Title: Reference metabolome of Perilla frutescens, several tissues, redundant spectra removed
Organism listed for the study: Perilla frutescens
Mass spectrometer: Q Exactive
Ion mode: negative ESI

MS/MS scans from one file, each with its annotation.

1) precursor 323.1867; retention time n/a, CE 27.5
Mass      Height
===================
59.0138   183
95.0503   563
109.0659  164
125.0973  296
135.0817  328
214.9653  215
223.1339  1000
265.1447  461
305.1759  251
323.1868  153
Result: Fragments: 265.1447 C15H21O4-, 223.1339 C13H19O3-, 95.0503 C6H7O-. Likely formula C18H28O5 ([M-H]-, ion C18H27O5-). Estimated probability 0.98.

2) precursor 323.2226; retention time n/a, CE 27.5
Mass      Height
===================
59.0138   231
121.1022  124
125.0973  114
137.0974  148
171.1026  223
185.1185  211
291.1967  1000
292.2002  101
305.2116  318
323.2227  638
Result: Likely formula C19H32O4 ([M-H]-, ion C19H31O4-). Estimated probability 0.99.

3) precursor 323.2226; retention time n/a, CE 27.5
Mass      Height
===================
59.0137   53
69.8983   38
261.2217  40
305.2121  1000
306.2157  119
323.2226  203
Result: Assigned ions: 305.2121 C19H29O3-, 59.0137 C2H3O2-. Likely formula C19H32O4 ([M-H]-, ion C19H31O4-). Estimated probability 0.98.

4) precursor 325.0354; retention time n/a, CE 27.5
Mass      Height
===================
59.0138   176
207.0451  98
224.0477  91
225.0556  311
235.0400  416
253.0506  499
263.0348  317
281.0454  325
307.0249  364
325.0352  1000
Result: Peaks explained: 281.0454 C16H9O5-, 253.0506 C15H9O4-. Ion formula C17H9O7-; adduct and structure open. Estimated probability 1.00.

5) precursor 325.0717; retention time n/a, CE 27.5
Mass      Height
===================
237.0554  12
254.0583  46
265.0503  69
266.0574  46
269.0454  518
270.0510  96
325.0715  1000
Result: Ion formula C18H13O6-; adduct and structure open. Estimated probability 0.99.

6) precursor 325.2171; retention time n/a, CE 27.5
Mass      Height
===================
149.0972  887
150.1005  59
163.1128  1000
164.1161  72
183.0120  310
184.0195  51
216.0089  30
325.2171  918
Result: Main product ions: 163.1128 C11H15O-, 149.0972 C10H13O-. Likely formula C22H30O2 ([M-H]-, ion C22H29O2-). Estimated probability 1.00.
Structure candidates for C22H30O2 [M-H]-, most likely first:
Cc1cc(Cc2cc(C)cc(C(C)(C)C)c2O)c(O)c(C(C)C)c1 (0.19)
Cc1cc(Cc2cccc(C(C)(C)C)c2O)c(O)c(C(C)(C)C)c1 (0.05)
Cc1cc(Cc2cc(C(C)(C)C)ccc2O)c(O)c(C(C)(C)C)c1 (0.04)
Cc1cc(O)c(C(C)C)cc1Cc1cc(C(C)(C)C)c(O)cc1C (0.03)
Cc1cc(C(C)(C)C)cc(Cc2cc(C(C)(C)C)ccc2O)c1O (in silico) (0.03)
none of these (0.66)

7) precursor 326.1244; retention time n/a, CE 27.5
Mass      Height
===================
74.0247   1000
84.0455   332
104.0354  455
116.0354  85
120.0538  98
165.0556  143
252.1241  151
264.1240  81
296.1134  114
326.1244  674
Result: Likely formula C15H21NO7 ([M-H]-, ion C15H20NO7-). Estimated probability 0.99.
Structure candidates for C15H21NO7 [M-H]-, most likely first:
O=C(O)CC=CCC1C(=O)CCC1CC(=O)NC(CO)C(=O)O (in silico) (0.21)
none of these (0.79)

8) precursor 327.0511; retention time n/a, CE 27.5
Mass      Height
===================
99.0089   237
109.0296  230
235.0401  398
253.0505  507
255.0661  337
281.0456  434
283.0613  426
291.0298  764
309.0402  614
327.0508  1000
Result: Peaks explained: 283.0613 C16H11O5-, 281.0456 C16H9O5-, 253.0505 C15H9O4-. Ion formula C17H11O7-; adduct and structure open. Estimated probability 1.00.
